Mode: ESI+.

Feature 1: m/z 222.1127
m/z 81.034, 0.02 [C5H5O+ (loss of C7H11NO2)] | 95.049, 0.02 [C6H7O+ (loss of C6H9NO2)] | 97.029, 0.02 [C5H5O2+ (loss of C7H11NO)] | 99.044, 0.01 [C5H7O2+ (loss of C7H9NO)] | 101.024, 0.01 [C4H5O3+ (loss of C8H11N)] | 105.070, 0.03 [C8H9+ (loss of C4H7NO3)] | 112.076, 0.02 [C6H10NO+ (loss of C6H6O2)] | 119.034, 0.01 | 127.039, 0.03 [C6H7O3+ (loss of C6H9N)] | 138.066, 0.01 | 141.055, 0.04 [C7H9O3+ (loss of C5H7N)] | 150.092, 0.01 [C9H12NO+ (loss of C3H4O2)] | 152.057, 0.02 | 158.081, 0.03 [C7H12NO3+ (loss of C5H4)] | 159.066, 0.03 | 160.068, 0.05 | 162.091, 0.02 [C10H12NO+ (loss of C2H4O2)] | 163.039, 0.01 [C9H7O3+ (loss of C3H9N)] | 163.088, 0.02 | 176.071, 0.01 [C10H10NO2+ (loss of C2H6O)] | 176.107, 0.08 [C11H14NO+ (loss of CH2O2)] | 178.086, 0.02 [C10H12NO2+ (loss of C2H4O)] | 178.122, 0.02 [C11H16NO+ (loss of CO2)] | 190.107, 0.02 | 204.065, 0.03 | 204.102, 0.18 [C12H14NO2+ (loss of H2O)] | 204.138, 0.03 | 222.113, 1.00 [C12H16NO3+ (precursor)].
Assignment: Composition C12H16NO3+; not identified further. Observed at 1.0 min.

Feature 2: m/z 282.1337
m/z 136.062, 0.04 | 149.096, 0.05 [C10H13O+ (loss of C4H7NO4)] | 151.076, 0.06 [C9H11O2+ (loss of C5H9NO3)] | 176.108, 0.03 [C11H14NO+ (loss of C3H6O4)] | 178.086, 0.09 [C10H12NO2+ (loss of C4H8O3)] | 180.088, 0.04 | 190.086, 0.02 [C11H12NO2+ (loss of C3H8O3)] | 191.107, 0.03 [C12H15O2+ (loss of C2H5NO3)] | 192.102, 0.02 [C11H14NO2+ (loss of C3H6O3)] | 194.118, 0.08 [C11H16NO2+ (loss of C3H4O3)] | 204.103, 0.02 [C12H14NO2+ (loss of C2H6O3)] | 218.082, 0.02 [C12H12NO3+ (loss of C2H8O2)] | 218.118, 0.03 [C13H16NO2+ (loss of CH2O2 + H2O)] | 220.097, 0.04 [C12H14NO3+ (loss of C2H6O2)] | 222.112, 0.03 [C12H16NO3+ (loss of C2H4O2)] | 222.149, 0.02 | 224.092, 0.07 [C11H14NO4+ (loss of C3H6O)] | 236.092, 0.03 [C12H14NO4+ (loss of C2H6O)] | 236.129, 0.17 [C13H18NO3+ (loss of CH2O2)] | 237.125, 0.04 | 240.121, 0.03 | 246.076, 0.02 | 246.112, 0.03 [C14H16NO3+ (loss of 2 H2O)] | 264.087, 0.10 | 264.124, 0.11 [C14H18NO4+ (loss of H2O)] | 264.160, 0.05 | 265.118, 0.07 | 282.134, 1.00 [C14H20NO5+ (precursor)].
Assignment: Likely formula C14H19NO5 ([M+H]+, ion C14H20NO5+). Observed at 1.1 min.

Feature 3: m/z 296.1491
m/z 85.029, 0.06 [C4H5O2+] | 95.049, 0.07 [C6H7O+] | 97.029, 0.08 [C5H5O2+ (loss of C10H17NO3)] | 99.044, 0.06 [C5H7O2+ (loss of C10H15NO3)] | 124.076, 0.06 [C7H10NO+ (loss of C8H12O4)] | 149.096, 0.12 [C10H13O+ (loss of C5H9NO4)] | 164.071, 0.07 [C9H10NO2+ (loss of C6H12O3)] | 165.091, 0.13 [C10H13O2+ (loss of C5H9NO3)] | 178.087, 0.08 [C10H12NO2+ (loss of C5H10O3)] | 180.102, 1.00 [C10H14NO2+ (loss of C5H8O3)] | 190.086, 0.06 [C11H12NO2+ (loss of C4H10O3)] | 191.107, 0.08 [C12H15O2+ (loss of C3H7NO3)] | 192.102, 0.10 [C11H14NO2+ (loss of C4H8O3)] | 207.113, 0.06 | 208.134, 0.12 [C12H18NO2+ (loss of C3H4O3)] | 232.097, 0.12 [C13H14NO3+ (loss of C2H8O2)] | 233.094, 0.06 | 236.111, 0.11 | 237.088, 0.08 | 238.108, 0.14 [C12H16NO4+ (loss of C3H6O)] | 250.144, 0.22 [C14H20NO3+ (loss of CH2O2)] | 251.104, 0.09 | 278.067, 0.07 | 278.103, 0.26 | 278.141, 0.08 | 278.176, 0.08 | 279.097, 0.17 | 279.134, 0.12.
Assignment: Likely formula C15H21NO5 ([M+H]+, ion C15H22NO5+). Observed at 1.1 min.

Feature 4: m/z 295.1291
m/z 84.081, 0.02 [C5H10N+] | 120.081, 0.02 [C8H10N+ (loss of C6H9NO5)] | 126.055, 0.03 [C6H8NO2+ (loss of C8H11NO3)] | 127.039, 0.03 [C6H7O3+ (loss of C8H12N2O2)] | 136.076, 0.02 [C8H10NO+ (loss of C6H9NO4)] | 140.071, 0.02 [C7H10NO2+ (loss of C7H9NO3)] | 168.065, 0.03 [C8H10NO3+ (loss of C6H9NO2)] | 218.103, 0.02 [C9H16NO5+ (loss of C5H3N)] | 221.117, 0.02 [C13H17O3+ (loss of CH2N2O2)] | 222.121, 0.03 | 231.114, 0.05 | 232.099, 0.03 | 233.094, 0.03 | 233.129, 0.04 [C13H17N2O2+ (loss of CH2O3)] | 235.059, 0.07 | 235.109, 0.03 [C12H15N2O3+ (loss of C2H4O2)] | 249.086, 0.02 [C12H13N2O4+ (loss of C2H6O)] | 249.124, 0.06 [C13H17N2O3+ (loss of CH2O2)] | 251.104, 0.02 [C12H15N2O4+ (loss of C2H4O)] | 251.140, 0.04 [C13H19N2O3+ (loss of CO2)] | 259.110, 0.04 | 263.140, 0.03 | 265.129, 0.02 | 277.077, 0.08 | 277.119, 0.24 [C14H17N2O4+ (loss of H2O)] | 277.155, 0.05 | 278.105, 0.05 | 295.130, 1.00 [C14H19N2O5+ (precursor)].
Assignment: Composition C14H19N2O5+; not identified further. Observed at 1.1 min.

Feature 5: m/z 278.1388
m/z 87.044, 0.01 | 95.049, 0.01 [C6H7O+ (loss of C9H13NO3)] | 98.060, 0.01 [C5H8NO+ (loss of C10H12O3)] | 99.044, 0.01 [C5H7O2+ (loss of C10H13NO2)] | 137.060, 0.01 [C8H9O2+ (loss of C7H11NO2)] | 144.065, 0.01 [C6H10NO3+ (loss of C9H10O)] | 158.081, 0.28 [C7H12NO3+ (loss of C8H8O)] | 162.091, 0.01 | 176.071, 0.01 | 197.081, 0.01 [C10H13O4+ (loss of C5H7N)] | 204.087, 0.02 | 216.139, 0.01 [C14H18NO+ (loss of CH2O3)] | 218.119, 0.02 | 225.076, 0.01 | 225.112, 0.01 [C12H17O4+ (loss of C3H3N)] | 232.098, 0.01 | 232.133, 0.03 [C14H18NO2+ (loss of CH2O2)] | 233.130, 0.01 | 234.151, 0.01 | 243.087, 0.02 | 243.122, 0.01 | 246.113, 0.01 [C14H16NO3+ (loss of CH4O)] | 260.094, 0.02 | 260.128, 0.04 [C15H18NO3+ (loss of H2O)] | 260.166, 0.01 | 261.092, 0.01 | 261.126, 0.02 | 278.140, 1.00 [C15H20NO4+ (precursor)].
Assignment: Composition C15H20NO4+; not identified further. Observed at 1.1 min.

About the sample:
Source given for the study: Ocean Environmental Samples
Mass spectrometer: Q Exactive
Method: Q Exactive LC-MS
Title: 220420 PlumesBlooms EnvMetabOrbi
